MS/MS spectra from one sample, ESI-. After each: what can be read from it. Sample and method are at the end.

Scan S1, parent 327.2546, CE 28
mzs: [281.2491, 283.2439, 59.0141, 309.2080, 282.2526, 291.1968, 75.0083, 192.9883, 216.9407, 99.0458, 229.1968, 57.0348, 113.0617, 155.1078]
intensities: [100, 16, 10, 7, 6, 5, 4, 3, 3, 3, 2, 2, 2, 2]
ann: ["C18H33O2- loss of CH2O2", null, "C2H3O2-", null, null, null, null, null, null, null, null, null, null, null]
Best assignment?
Composition C19H35O4-; not identified further. Likely class: Fatty Acyls. It comes off at 29 s.

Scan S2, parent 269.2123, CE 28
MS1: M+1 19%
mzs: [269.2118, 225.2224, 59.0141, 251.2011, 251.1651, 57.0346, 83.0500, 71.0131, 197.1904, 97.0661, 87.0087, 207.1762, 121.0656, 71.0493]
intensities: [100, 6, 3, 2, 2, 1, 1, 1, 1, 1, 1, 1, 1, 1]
ann: ["C16H29O3- precursor", "C15H29O- loss of CO2", "C2H3O2-", "C16H27O2- loss of H2O", null, "C3H5O-", "C5H7O- loss of C11H22O2", "C3H3O2- loss of C13H26O", null, "C6H9O- loss of C10H20O2", "C3H3O3- loss of C13H26", "C14H23O- loss of C2H6O2", "C8H9O- loss of C8H20O2", null]
Best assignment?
Composition C16H29O3-; not identified further. It comes off at 26 s.

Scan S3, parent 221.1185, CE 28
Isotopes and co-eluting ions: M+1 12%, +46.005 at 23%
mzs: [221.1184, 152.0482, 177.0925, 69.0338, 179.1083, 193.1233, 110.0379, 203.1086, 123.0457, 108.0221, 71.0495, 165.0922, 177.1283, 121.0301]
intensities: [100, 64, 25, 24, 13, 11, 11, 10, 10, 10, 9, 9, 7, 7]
ann: ["C13H17O3- precursor", "C8H8O3-•", "C11H13O2- loss of C2H4O", "C4H5O- loss of C9H12O2", "C11H15O2- loss of C2H2O", "C12H17O2- loss of CO", "C6H6O2-•", "C13H15O2- loss of H2O", "C7H7O2- loss of C6H10O", "C6H4O2-•", "C4H7O- loss of C9H10O2", "C10H13O2- loss of C3H4O", "C12H17O- loss of CO2", "C7H5O2- loss of C6H12O"]
What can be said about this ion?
Composition C13H17O3-; not identified further. It comes off at 26 s.

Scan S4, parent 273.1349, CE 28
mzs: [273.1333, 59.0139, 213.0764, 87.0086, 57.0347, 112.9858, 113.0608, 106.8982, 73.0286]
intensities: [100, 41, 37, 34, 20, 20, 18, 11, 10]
ann: ["C13H21O6- precursor", "C2H3O2-", "C10H13O5- loss of C3H8O", "C3H3O3- loss of C10H18O3", "C3H5O-", null, "C6H9O2- loss of C7H12O4", null, "C3H5O2-"]
Identity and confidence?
Composition C13H21O6-; not identified further. It comes off at 54 s.

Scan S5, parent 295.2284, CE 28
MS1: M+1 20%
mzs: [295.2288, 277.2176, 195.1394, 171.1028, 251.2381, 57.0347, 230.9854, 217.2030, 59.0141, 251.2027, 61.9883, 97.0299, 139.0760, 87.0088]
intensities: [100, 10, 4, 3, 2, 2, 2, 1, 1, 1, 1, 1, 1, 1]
ann: ["C18H31O3- precursor", "C18H29O2- loss of H2O", "C12H19O2- loss of C6H12O", "C9H15O3- loss of C9H16", "C17H31O- loss of CO2", "C3H5O-", null, null, "C2H3O2-", "C16H27O2- loss of C2H4O", null, "C5H5O2- loss of C13H26O", "C8H11O2- loss of C10H20O", "C3H3O3-"]
Identity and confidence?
Composition C18H31O3-; not identified further. Likely class: Fatty Acyls. It comes off at 26 s.

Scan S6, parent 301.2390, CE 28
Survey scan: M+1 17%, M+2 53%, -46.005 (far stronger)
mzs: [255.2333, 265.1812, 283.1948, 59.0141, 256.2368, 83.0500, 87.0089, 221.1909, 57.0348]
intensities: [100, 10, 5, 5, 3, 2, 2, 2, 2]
ann: ["C16H31O2- loss of CH2O2", null, null, "C2H3O2-", null, null, null, null, null]
Best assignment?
Composition C17H33O4-; not identified further. It comes off at 27 s.

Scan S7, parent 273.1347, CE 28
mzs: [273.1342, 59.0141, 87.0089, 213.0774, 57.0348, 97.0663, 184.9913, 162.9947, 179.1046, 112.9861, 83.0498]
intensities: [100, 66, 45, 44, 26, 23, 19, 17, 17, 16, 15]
ann: ["C13H21O6- precursor", "C2H3O2-", "C3H3O3- loss of C10H18O3", "C10H13O5- loss of C3H8O", "C3H5O-", "C6H9O- loss of C7H12O5", null, null, null, null, "C5H7O- loss of C8H14O5"]
What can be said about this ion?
Composition C13H21O6-; not identified further. It comes off at 37 s.

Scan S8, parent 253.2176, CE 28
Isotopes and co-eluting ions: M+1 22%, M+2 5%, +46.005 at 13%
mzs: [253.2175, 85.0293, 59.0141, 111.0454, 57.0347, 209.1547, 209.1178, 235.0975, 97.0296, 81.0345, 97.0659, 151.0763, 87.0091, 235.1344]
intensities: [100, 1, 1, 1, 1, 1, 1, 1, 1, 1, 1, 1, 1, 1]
ann: ["C16H29O2- precursor", "C4H5O2- loss of C12H24", "C2H3O2- loss of C14H26", "C6H7O2- loss of C10H22", "C3H5O- loss of C13H24O", "C13H21O2- loss of C3H8", null, null, "C5H5O2- loss of C11H24", "C5H5O- loss of C11H24O", "C6H9O- loss of C10H20O", null, null, null]
Annotation?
Likely formula C16H30O2 ([M-H]-, ion C16H29O2-). It comes off at 25 s.

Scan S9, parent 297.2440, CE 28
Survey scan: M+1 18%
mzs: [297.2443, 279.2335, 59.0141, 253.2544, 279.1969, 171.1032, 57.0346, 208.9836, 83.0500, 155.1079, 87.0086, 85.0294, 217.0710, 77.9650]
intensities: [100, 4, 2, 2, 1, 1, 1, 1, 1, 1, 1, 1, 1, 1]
ann: ["C18H33O3- precursor", "C18H31O2- loss of H2O", "C2H3O2-", "C17H33O- loss of CO2", null, "C9H15O3- loss of C9H18", "C3H5O-", null, "C5H7O-", "C9H15O2- loss of C9H18O", "C3H3O3-", "C4H5O2-", null, null]
Best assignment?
Composition C18H33O3-; not identified further. Likely class: Fatty Acyls. It comes off at 26 s.

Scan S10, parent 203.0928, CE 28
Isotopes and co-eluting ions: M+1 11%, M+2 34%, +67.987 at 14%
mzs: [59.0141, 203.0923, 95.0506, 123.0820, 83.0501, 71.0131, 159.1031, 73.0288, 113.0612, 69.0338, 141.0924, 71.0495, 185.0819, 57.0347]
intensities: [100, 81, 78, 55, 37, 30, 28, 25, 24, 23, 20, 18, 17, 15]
ann: ["C2H3O2- loss of C7H12O3", "C9H15O5- precursor", "C6H7O- loss of C3H8O4", "C8H11O- loss of CH4O4", "C5H7O- loss of C4H8O4", "C3H3O2- loss of C6H12O3", "C8H15O3- loss of CO2", "C3H5O2- loss of C6H10O3", "C6H9O2- loss of C3H6O3", "C4H5O- loss of C5H10O4", "C8H13O2- loss of CH2O3", "C4H7O- loss of C5H8O4", "C9H13O4- loss of H2O", "C3H5O- loss of C6H10O4"]
What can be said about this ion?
Composition C9H15O5-; not identified further. It comes off at 27 s.

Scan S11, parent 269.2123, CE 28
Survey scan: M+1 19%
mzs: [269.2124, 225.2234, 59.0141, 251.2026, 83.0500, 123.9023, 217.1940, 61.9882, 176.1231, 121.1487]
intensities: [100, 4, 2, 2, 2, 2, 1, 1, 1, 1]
ann: ["C16H29O3- precursor", "C15H29O- loss of CO2", "C2H3O2-", "C16H27O2- loss of H2O", "C5H7O- loss of C11H22O2", null, null, null, null, null]
Best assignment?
Composition C16H29O3-; not identified further. It comes off at 34 s.

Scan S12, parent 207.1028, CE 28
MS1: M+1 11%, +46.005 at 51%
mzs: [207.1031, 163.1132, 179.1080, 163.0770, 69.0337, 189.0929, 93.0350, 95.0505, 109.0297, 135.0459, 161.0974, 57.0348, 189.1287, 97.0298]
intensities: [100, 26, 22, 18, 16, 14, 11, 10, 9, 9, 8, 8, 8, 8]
ann: ["C12H15O3- precursor", "C11H15O- loss of CO2", "C11H15O2- loss of CO", "C10H11O2- loss of C2H4O", "C4H5O- loss of C8H10O2", "C12H13O2- loss of H2O", "C6H5O- loss of C6H10O2", "C6H7O- loss of C6H8O2", "C6H5O2- loss of C6H10O", "C8H7O2- loss of C4H8O", "C11H13O- loss of CH2O2", "C3H5O- loss of C9H10O2", null, "C5H5O2- loss of C7H10O"]
Which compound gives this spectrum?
Composition C12H15O3-; not identified further. It comes off at 28 s.

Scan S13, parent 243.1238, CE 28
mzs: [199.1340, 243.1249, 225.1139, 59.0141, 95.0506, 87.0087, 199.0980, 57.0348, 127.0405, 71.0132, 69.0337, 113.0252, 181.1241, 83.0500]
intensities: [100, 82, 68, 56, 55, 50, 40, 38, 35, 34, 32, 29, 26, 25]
ann: ["C11H19O3- loss of CO2", "C12H19O5- precursor", "C12H17O4- loss of H2O", "C2H3O2- loss of C10H16O3", "C6H7O- loss of C6H12O4", "C3H3O3- loss of C9H16O2", "C10H15O4- loss of C2H4O", "C3H5O- loss of C9H14O4", "C6H7O3- loss of C6H12O2", "C3H3O2- loss of C9H16O3", "C4H5O- loss of C8H14O4", "C5H5O3- loss of C7H14O2", "C11H17O2- loss of CH2O3", "C5H7O- loss of C7H12O4"]
Annotation?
Composition C12H19O5-; not identified further. It comes off at 29 s.

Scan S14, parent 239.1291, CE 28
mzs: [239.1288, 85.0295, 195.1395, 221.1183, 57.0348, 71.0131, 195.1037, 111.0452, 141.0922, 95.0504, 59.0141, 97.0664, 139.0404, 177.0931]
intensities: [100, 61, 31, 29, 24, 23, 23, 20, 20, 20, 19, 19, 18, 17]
ann: ["C13H19O4- precursor", "C4H5O2- loss of C9H14O2", "C12H19O2- loss of CO2", "C13H17O3- loss of H2O", "C3H5O- loss of C10H14O3", "C3H3O2- loss of C10H16O2", "C11H15O3- loss of C2H4O", "C6H7O2- loss of C7H12O2", "C8H13O2- loss of C5H6O2", "C6H7O- loss of C7H12O3", "C2H3O2- loss of C11H16O2", "C6H9O- loss of C7H10O3", "C7H7O3- loss of C6H12O", "C11H13O2- loss of C2H6O2"]
Which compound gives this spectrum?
Composition C13H19O4-; not identified further. It comes off at 28 s.

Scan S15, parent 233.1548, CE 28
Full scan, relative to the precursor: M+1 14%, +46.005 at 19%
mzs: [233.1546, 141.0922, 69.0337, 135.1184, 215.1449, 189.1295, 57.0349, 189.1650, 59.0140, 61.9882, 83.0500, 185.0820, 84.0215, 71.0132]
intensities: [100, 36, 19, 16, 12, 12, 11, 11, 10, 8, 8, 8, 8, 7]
ann: ["C15H21O2- precursor", "C8H13O2- loss of C7H8", "C4H5O- loss of C11H16O", "C10H15- loss of C5H6O2", "C15H19O- loss of H2O", "C13H17O- loss of C2H4O", "C3H5O- loss of C12H16O", "C14H21- loss of CO2", "C2H3O2- loss of C13H18", null, "C5H7O- loss of C10H14O", null, null, "C3H3O2- loss of C12H18"]
Identity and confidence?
Composition C15H21O2-; not identified further. It comes off at 29 s.

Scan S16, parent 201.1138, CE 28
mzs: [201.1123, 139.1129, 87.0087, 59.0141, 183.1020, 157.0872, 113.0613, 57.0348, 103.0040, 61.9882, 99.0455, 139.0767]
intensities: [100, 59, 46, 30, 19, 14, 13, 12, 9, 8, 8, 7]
ann: ["C10H17O4- precursor", "C9H15O- loss of CH2O3", "C3H3O3- loss of C7H14O", "C2H3O2- loss of C8H14O2", null, "C8H13O3- loss of C2H4O", "C6H9O2- loss of C4H8O2", "C3H5O- loss of C7H12O3", "C3H3O4- loss of C7H14", null, "C5H7O2- loss of C5H10O2", "C8H11O2- loss of C2H6O2"]
What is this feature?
Composition C10H17O4-; not identified further. It comes off at 61 s.

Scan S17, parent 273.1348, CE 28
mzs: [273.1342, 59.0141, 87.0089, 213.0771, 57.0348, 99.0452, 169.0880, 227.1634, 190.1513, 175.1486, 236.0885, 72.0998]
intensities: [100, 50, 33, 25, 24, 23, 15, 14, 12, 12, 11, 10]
ann: ["C13H21O6- precursor", "C2H3O2-", "C3H3O3- loss of C10H18O3", "C10H13O5- loss of C3H8O", "C3H5O-", "C5H7O2- loss of C8H14O4", "C9H13O3- loss of C4H8O3", null, null, null, null, null]
What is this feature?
Composition C13H21O6-; not identified further. It comes off at 46 s.

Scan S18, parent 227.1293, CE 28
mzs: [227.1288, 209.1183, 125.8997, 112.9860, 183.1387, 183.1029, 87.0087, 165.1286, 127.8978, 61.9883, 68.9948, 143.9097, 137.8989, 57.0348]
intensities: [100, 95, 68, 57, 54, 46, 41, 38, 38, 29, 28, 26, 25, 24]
ann: ["C12H19O4- precursor", "C12H17O3- loss of H2O", null, null, "C11H19O2- loss of CO2", "C10H15O3- loss of C2H4O", "C3H3O3- loss of C9H16O", "C11H17O- loss of CH2O3", null, null, null, null, null, "C3H5O- loss of C9H14O3"]
Which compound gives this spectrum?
Composition C12H19O4-; not identified further. It comes off at 44 s.

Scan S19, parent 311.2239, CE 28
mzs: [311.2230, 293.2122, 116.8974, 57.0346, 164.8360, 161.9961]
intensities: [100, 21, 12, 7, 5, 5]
ann: ["C18H31O4- precursor", "C18H29O3- loss of H2O", null, "C3H5O-", null, null]
What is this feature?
Composition C18H31O4-; not identified further. It comes off at 52 s.

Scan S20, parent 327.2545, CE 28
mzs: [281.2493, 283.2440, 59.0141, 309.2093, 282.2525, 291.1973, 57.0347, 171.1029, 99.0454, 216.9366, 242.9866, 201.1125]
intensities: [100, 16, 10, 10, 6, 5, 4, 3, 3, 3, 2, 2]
ann: ["C18H33O2- loss of CH2O2", null, "C2H3O2-", null, null, null, null, null, null, null, null, null]
Identity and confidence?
Composition C19H35O4-; not identified further. Likely class: Fatty Acyls. It comes off at 20 s.

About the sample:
Source: Mus musculus
Acquired on: Thermo Q Exactive HF hybrid Orbitrap
Medium: standard chow diet
Material: liver
Title: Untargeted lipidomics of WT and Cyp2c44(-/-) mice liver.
